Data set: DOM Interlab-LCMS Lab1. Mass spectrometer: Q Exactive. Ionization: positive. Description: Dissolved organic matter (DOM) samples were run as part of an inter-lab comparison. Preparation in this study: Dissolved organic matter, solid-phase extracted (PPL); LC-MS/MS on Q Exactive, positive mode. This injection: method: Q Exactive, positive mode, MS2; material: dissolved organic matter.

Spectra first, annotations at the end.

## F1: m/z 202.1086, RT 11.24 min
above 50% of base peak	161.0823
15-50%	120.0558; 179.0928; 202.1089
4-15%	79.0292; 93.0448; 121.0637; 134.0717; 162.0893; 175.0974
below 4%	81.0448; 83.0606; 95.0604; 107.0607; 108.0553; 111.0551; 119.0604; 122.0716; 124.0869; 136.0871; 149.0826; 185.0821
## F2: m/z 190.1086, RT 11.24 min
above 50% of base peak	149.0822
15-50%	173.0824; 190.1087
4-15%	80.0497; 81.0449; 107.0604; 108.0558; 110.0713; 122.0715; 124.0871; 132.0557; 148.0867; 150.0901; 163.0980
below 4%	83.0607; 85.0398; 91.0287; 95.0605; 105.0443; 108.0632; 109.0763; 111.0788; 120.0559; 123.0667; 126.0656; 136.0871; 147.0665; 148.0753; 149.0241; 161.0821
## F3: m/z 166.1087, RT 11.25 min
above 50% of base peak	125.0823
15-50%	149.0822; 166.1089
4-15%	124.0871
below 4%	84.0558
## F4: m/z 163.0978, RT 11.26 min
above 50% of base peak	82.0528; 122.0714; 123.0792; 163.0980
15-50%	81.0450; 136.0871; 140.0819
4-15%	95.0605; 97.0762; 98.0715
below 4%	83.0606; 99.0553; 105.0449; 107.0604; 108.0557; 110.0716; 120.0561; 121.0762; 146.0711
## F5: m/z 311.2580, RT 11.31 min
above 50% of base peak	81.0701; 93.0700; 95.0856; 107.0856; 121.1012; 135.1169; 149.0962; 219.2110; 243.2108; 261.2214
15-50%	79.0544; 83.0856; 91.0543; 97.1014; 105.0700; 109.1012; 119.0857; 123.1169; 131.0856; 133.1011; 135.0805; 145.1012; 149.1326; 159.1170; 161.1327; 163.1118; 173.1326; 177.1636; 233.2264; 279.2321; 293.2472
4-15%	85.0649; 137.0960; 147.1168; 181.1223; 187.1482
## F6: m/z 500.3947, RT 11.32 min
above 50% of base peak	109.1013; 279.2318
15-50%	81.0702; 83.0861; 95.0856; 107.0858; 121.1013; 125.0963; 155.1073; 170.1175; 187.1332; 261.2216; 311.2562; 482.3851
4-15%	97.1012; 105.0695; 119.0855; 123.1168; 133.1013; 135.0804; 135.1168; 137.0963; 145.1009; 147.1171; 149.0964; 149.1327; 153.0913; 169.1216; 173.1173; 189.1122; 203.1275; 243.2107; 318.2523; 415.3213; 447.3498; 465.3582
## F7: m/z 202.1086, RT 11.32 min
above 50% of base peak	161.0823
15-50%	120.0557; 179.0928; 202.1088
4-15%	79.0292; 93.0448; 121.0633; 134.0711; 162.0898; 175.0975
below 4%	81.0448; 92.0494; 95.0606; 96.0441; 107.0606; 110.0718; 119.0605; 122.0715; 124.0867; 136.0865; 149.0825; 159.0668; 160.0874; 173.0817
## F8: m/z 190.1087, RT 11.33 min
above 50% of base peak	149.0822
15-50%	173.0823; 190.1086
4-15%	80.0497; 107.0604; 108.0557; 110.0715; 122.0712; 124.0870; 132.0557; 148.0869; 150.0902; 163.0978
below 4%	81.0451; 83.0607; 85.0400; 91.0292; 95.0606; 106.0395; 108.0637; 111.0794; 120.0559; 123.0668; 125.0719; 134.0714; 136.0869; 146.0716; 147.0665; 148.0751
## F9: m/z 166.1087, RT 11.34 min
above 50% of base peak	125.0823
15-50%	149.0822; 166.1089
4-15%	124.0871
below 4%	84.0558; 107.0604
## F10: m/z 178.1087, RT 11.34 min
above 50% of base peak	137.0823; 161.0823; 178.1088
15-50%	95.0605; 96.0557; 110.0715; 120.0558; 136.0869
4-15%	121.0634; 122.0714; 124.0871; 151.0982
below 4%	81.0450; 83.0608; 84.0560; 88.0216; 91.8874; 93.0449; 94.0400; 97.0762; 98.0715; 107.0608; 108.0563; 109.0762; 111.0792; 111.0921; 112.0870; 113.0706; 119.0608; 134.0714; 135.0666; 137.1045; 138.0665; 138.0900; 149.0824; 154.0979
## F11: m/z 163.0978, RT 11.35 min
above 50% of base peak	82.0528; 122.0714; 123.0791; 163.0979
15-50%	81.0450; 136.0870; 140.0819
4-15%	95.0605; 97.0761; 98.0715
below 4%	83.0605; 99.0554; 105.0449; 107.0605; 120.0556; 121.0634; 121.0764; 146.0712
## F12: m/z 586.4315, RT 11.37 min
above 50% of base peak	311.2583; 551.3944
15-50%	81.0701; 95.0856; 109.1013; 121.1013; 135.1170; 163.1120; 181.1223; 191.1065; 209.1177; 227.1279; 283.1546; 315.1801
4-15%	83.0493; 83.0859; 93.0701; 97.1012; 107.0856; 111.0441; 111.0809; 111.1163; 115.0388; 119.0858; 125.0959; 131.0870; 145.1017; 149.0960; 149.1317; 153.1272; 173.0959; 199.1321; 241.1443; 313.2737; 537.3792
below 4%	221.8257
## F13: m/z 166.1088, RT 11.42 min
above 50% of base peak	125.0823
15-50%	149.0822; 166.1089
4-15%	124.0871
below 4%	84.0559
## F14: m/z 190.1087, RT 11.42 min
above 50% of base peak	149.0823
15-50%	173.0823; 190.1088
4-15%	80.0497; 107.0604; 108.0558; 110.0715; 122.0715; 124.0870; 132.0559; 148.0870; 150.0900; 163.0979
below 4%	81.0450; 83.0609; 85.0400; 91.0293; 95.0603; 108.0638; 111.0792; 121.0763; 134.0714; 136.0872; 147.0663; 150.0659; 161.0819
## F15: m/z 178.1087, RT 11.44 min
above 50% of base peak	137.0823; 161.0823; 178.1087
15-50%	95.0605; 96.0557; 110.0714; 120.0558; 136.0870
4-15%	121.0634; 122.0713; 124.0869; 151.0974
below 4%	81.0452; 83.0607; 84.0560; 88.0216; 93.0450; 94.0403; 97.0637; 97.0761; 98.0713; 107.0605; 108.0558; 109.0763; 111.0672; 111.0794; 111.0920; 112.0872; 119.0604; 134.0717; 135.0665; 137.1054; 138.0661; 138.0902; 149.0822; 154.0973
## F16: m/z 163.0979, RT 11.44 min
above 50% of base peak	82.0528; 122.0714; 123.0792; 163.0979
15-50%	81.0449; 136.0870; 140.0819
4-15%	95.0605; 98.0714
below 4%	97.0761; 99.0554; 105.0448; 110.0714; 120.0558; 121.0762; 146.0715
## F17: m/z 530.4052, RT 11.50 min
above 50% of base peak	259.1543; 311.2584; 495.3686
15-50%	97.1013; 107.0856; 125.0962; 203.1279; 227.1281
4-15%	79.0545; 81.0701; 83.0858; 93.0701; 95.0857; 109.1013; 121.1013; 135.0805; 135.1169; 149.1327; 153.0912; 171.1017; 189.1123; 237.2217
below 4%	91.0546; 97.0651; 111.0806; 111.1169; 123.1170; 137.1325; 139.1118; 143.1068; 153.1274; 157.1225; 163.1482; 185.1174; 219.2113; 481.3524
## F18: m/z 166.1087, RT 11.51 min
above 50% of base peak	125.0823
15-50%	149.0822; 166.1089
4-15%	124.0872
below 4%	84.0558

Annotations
F1 (202.1086): Ion formula C10H12N5+; adduct and structure open. (p = 0.99).
Peak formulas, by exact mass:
  79.0292 C4H3N2+ (C6H9N3 lost)
  93.0448 C5H5N2+ (C5H7N3 lost)
  120.0558 C6H6N3+ (C4H6N2 lost)
  134.0717 C7H8N3+ (C3H4N2 lost)
  161.0823 C8H9N4+ (C2H3N lost)
  175.0974 C9H11N4+ (HCN lost)
  202.1089 C10H12N5+ precursor
F2 (190.1086): Ion formula C9H12N5+; adduct and structure open. (p = 0.99).
Peak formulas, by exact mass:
  80.0497 C5H6N+ (C4H6N4 lost)
  81.0449 C4H5N2+ (C5H7N3 lost)
  107.0604 C6H7N2+ (C3H5N3 lost)
  108.0558 C5H6N3+ (C4H6N2 lost)
  110.0713 C5H8N3+ (C4H4N2 lost)
  122.0715 C6H8N3+ (C3H4N2 lost)
  124.0871 C6H10N3+ (C3H2N2 lost)
  132.0557 C7H6N3+ (C2H6N2 lost)
  148.0867 C8H10N3+ (CH2N2 lost)
  149.0822 C7H9N4+ (C2H3N lost)
  150.0901 C7H10N4+•
  163.0980 C8H11N4+ (HCN lost)
  173.0824 C9H9N4+ (NH3 lost)
  190.1087 C9H12N5+ precursor
F3 (166.1087): Ion formula C7H12N5+; adduct and structure open.
Peak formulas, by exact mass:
  124.0871 C6H10N3+ (CH2N2 lost)
  125.0823 C5H9N4+ (C2H3N lost)
  149.0822 C7H9N4+ (NH3 lost)
  166.1089 C7H12N5+ precursor
F4 (163.0978): Ion formula C8H11N4+; adduct and structure open.
Peak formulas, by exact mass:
  81.0450 C4H5N2+ (C4H6N2 lost)
  95.0605 C5H7N2+ (C3H4N2 lost)
  97.0762 C5H9N2+ (C3H2N2 lost)
  98.0715 C4H8N3+ (C4H3N lost)
  122.0714 C6H8N3+ (C2H3N lost)
  123.0792 C6H9N3+•
  136.0871 C7H10N3+ (HCN lost)
  163.0980 C8H11N4+ precursor
F5 (311.2580): Ion formula C19H35O3+; adduct and structure open. May be an in-source fragment. (p = 1.00).
Peak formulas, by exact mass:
  79.0544 C6H7+
  81.0701 C6H9+
  83.0856 C6H11+
  85.0649 C5H9O+
  91.0543 C7H7+
  93.0700 C7H9+
  95.0856 C7H11+
  97.1014 C7H13+
  105.0700 C8H9+
  107.0856 C8H11+
  109.1012 C8H13+
  119.0857 C9H11+ (C10H24O3 lost)
  123.1169 C9H15+ (C10H20O3 lost)
  131.0856 C10H11+ (C9H24O3 lost)
  133.1011 C10H13+ (C9H22O3 lost)
  135.0805 C9H11O+ (C10H24O2 lost)
  135.1169 C10H15+ (C9H20O3 lost)
  137.0960 C9H13O+ (C10H22O2 lost)
  145.1012 C11H13+ (C8H22O3 lost)
  147.1168 C11H15+ (C8H20O3 lost)
  149.0962 C10H13O+ (C9H22O2 lost)
  149.1326 C11H17+ (C8H18O3 lost)
  159.1170 C12H15+ (C7H20O3 lost)
  161.1327 C12H17+ (C7H18O3 lost)
  163.1118 C11H15O+ (C8H20O2 lost)
  177.1636 C13H21+ (C6H14O3 lost)
  181.1223 C11H17O2+ (C8H18O lost)
  219.2110 C16H27+ (C3H8O3 lost)
  233.2264 C17H29+ (C2H6O3 lost)
  243.2108 C18H27+ (CH8O3 lost)
  261.2214 C18H29O+ (CH6O2 lost)
  279.2321 C18H31O2+ (CH4O lost)
  293.2472 C19H33O2+ (H2O lost)
F6 (500.3947): Ion formula C28H54NO6+; adduct and structure open. (p = 0.93).
Peak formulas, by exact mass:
  81.0702 C6H9+
  83.0861 C6H11+
  95.0856 C7H11+
  97.1012 C7H13+
  105.0695 C8H9+
  107.0858 C8H11+
  109.1013 C8H13+
  119.0855 C9H11+
  123.1168 C9H15+
  125.0963 C8H13O+
  133.1013 C10H13+
  135.0804 C9H11O+
  135.1168 C10H15+
  137.0963 C9H13O+
  145.1009 C11H13+
  147.1171 C11H15+
  149.0964 C10H13O+
  149.1327 C11H17+
  153.0913 C9H13O2+
  155.1073 C9H15O2+
  169.1216 C10H17O2+
  170.1175 C9H16NO2+
  173.1173 C9H17O3+
  187.1332 C10H19O3+
  189.1122 C9H17O4+
  203.1275 C10H19O4+
  243.2107 C18H27+
  261.2216 C18H29O+
  279.2318 C18H31O2+
  415.3213 C27H43O3+ (CH11NO3 lost)
  465.3582 C28H49O5+ (H2O + NH3 lost)
  482.3851 C28H52NO5+ (H2O lost)
F7 (202.1086): Ion formula C10H12N5+; adduct and structure open.
Peak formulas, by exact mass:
  79.0292 C4H3N2+ (C6H9N3 lost)
  93.0448 C5H5N2+ (C5H7N3 lost)
  120.0557 C6H6N3+ (C4H6N2 lost)
  134.0711 C7H8N3+ (C3H4N2 lost)
  161.0823 C8H9N4+ (C2H3N lost)
  175.0975 C9H11N4+ (HCN lost)
  202.1088 C10H12N5+ precursor
F8 (190.1087): Ion formula C9H12N5+; adduct and structure open.
Peak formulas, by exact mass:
  80.0497 C5H6N+ (C4H6N4 lost)
  107.0604 C6H7N2+ (C3H5N3 lost)
  108.0557 C5H6N3+ (C4H6N2 lost)
  110.0715 C5H8N3+ (C4H4N2 lost)
  122.0712 C6H8N3+ (C3H4N2 lost)
  124.0870 C6H10N3+ (C3H2N2 lost)
  132.0557 C7H6N3+ (C2H6N2 lost)
  148.0869 C8H10N3+ (CH2N2 lost)
  149.0822 C7H9N4+ (C2H3N lost)
  163.0978 C8H11N4+ (HCN lost)
  173.0823 C9H9N4+ (NH3 lost)
  190.1086 C9H12N5+ precursor
F9 (166.1087): Ion formula C7H12N5+; adduct and structure open. (p = 1.00).
Peak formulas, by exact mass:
  124.0871 C6H10N3+ (CH2N2 lost)
  125.0823 C5H9N4+ (C2H3N lost)
  149.0822 C7H9N4+ (NH3 lost)
  166.1089 C7H12N5+ precursor
F10 (178.1087): Ion formula C8H12N5+; adduct and structure open.
Peak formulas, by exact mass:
  95.0605 C5H7N2+ (C3H5N3 lost)
  96.0557 C4H6N3+ (C4H6N2 lost)
  110.0715 C5H8N3+ (C3H4N2 lost)
  120.0558 C6H6N3+ (C2H6N2 lost)
  122.0714 C6H8N3+ (C2H4N2 lost)
  124.0871 C6H10N3+ (C2H2N2 lost)
  136.0869 C7H10N3+ (CH2N2 lost)
  137.0823 C6H9N4+ (C2H3N lost)
  151.0982 C7H11N4+ (HCN lost)
  161.0823 C8H9N4+ (NH3 lost)
  178.1088 C8H12N5+ precursor
F11 (163.0978): Ion formula C8H11N4+; adduct and structure open.
Peak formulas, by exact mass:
  81.0450 C4H5N2+ (C4H6N2 lost)
  95.0605 C5H7N2+ (C3H4N2 lost)
  97.0761 C5H9N2+ (C3H2N2 lost)
  98.0715 C4H8N3+ (C4H3N lost)
  122.0714 C6H8N3+ (C2H3N lost)
  123.0791 C6H9N3+•
  136.0870 C7H10N3+ (HCN lost)
  163.0979 C8H11N4+ precursor
F12 (586.4315): C32H60NO8+; most likely C32H56O8 as [M+NH4]+. No structure assigned. Class: Glycerolipids.
Peak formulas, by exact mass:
  81.0701 C6H9+
  83.0493 C5H7O+
  83.0859 C6H11+
  93.0701 C7H9+
  95.0856 C7H11+
  97.1012 C7H13+
  107.0856 C8H11+
  109.1013 C8H13+
  111.0441 C6H7O2+
  111.0809 C7H11O+
  111.1163 C8H15+
  115.0388 C5H7O3+
  119.0858 C9H11+
  125.0959 C8H13O+
  135.1170 C10H15+
  145.1017 C11H13+
  149.0960 C10H13O+
  149.1317 C11H17+
  153.1272 C10H17O+
  163.1120 C11H15O+
  173.0959 C12H13O+
  181.1223 C11H17O2+
  191.1065 C12H15O2+
  199.1321 C11H19O3+
  209.1177 C12H17O3+
  227.1279 C12H19O4+
  241.1443 C13H21O4+
  283.1546 C15H23O5+
  311.2583 C19H35O3+
  313.2737 C19H37O3+
  315.1801 C16H27O6+
  537.3792 C31H53O7+ (CH7NO lost)
  551.3944 C32H55O7+ (H2O + NH3 lost)
F13 (166.1088): Ion formula C7H12N5+; adduct and structure open.
Peak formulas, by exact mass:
  124.0871 C6H10N3+ (CH2N2 lost)
  125.0823 C5H9N4+ (C2H3N lost)
  149.0822 C7H9N4+ (NH3 lost)
  166.1089 C7H12N5+ precursor
F14 (190.1087): Ion formula C9H12N5+; adduct and structure open.
Peak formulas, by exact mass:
  80.0497 C5H6N+ (C4H6N4 lost)
  107.0604 C6H7N2+ (C3H5N3 lost)
  108.0558 C5H6N3+ (C4H6N2 lost)
  110.0715 C5H8N3+ (C4H4N2 lost)
  122.0715 C6H8N3+ (C3H4N2 lost)
  124.0870 C6H10N3+ (C3H2N2 lost)
  132.0559 C7H6N3+ (C2H6N2 lost)
  148.0870 C8H10N3+ (CH2N2 lost)
  149.0823 C7H9N4+ (C2H3N lost)
  150.0900 C7H10N4+•
  163.0979 C8H11N4+ (HCN lost)
  173.0823 C9H9N4+ (NH3 lost)
  190.1088 C9H12N5+ precursor
F15 (178.1087): Ion formula C8H12N5+; adduct and structure open. (p = 1.00).
Peak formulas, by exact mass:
  95.0605 C5H7N2+ (C3H5N3 lost)
  96.0557 C4H6N3+ (C4H6N2 lost)
  110.0714 C5H8N3+ (C3H4N2 lost)
  120.0558 C6H6N3+ (C2H6N2 lost)
  122.0713 C6H8N3+ (C2H4N2 lost)
  124.0869 C6H10N3+ (C2H2N2 lost)
  136.0870 C7H10N3+ (CH2N2 lost)
  137.0823 C6H9N4+ (C2H3N lost)
  151.0974 C7H11N4+ (HCN lost)
  161.0823 C8H9N4+ (NH3 lost)
  178.1087 C8H12N5+ precursor
F16 (163.0979): Ion formula C8H11N4+; adduct and structure open. (p = 1.00).
Peak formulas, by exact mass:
  81.0449 C4H5N2+ (C4H6N2 lost)
  95.0605 C5H7N2+ (C3H4N2 lost)
  98.0714 C4H8N3+ (C4H3N lost)
  122.0714 C6H8N3+ (C2H3N lost)
  123.0792 C6H9N3+•
  136.0870 C7H10N3+ (HCN lost)
  163.0979 C8H11N4+ precursor
F17 (530.4052): C29H56NO7+; most likely C29H52O7 as [M+NH4]+. No structure assigned. Class: Glycerolipids.
Peak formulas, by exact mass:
  79.0545 C6H7+
  81.0701 C6H9+
  83.0858 C6H11+
  93.0701 C7H9+
  95.0857 C7H11+
  97.1013 C7H13+
  107.0856 C8H11+
  109.1013 C8H13+
  125.0962 C8H13O+
  135.0805 C9H11O+
  135.1169 C10H15+
  149.1327 C11H17+
  153.0912 C9H13O2+
  171.1017 C9H15O3+
  189.1123 C9H17O4+
  203.1279 C10H19O4+
  227.1281 C12H19O4+
  237.2217 C16H29O+
  259.1543 C13H23O5+
  311.2584 C19H35O3+
  495.3686 C29H51O6+ (H2O + NH3 lost)
F18 (166.1087): Ion formula C7H12N5+; adduct and structure open. (p = 1.00).
Peak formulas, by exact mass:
  124.0872 C6H10N3+ (CH2N2 lost)
  125.0823 C5H9N4+ (C2H3N lost)
  149.0822 C7H9N4+ (NH3 lost)
  166.1089 C7H12N5+ precursor
